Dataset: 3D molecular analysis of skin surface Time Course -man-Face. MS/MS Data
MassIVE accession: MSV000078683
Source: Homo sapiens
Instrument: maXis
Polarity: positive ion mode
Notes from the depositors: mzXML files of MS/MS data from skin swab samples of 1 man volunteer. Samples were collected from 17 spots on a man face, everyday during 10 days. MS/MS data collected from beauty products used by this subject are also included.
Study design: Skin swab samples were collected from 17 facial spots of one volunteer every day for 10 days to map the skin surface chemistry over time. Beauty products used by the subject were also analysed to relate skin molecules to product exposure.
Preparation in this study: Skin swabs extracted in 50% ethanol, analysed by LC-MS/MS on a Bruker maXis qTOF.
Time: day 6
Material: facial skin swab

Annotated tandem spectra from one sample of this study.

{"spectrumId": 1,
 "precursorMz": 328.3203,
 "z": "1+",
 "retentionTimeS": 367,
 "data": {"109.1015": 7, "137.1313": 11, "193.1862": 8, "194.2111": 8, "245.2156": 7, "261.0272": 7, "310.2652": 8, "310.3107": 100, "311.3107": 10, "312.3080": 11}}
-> Composition C20H42NO2+; not identified further. Estimated probability 0.91.

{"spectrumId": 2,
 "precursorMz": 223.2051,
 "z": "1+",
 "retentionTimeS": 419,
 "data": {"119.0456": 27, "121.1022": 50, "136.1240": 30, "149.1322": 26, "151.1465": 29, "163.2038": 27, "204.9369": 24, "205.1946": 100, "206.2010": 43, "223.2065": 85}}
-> Composition C15H27O+; not identified further. Estimated probability 0.95.
Possible structures for C15H26O [M+H]+ (probability): 34% Bisabolol, CC(C)=CCCC(C)(O)C1CC=C(C)CC1; 5% Patchoulol, CC1CCC2(O)C(C)(C)C3CCC2(C)C1C3; 61% none of these
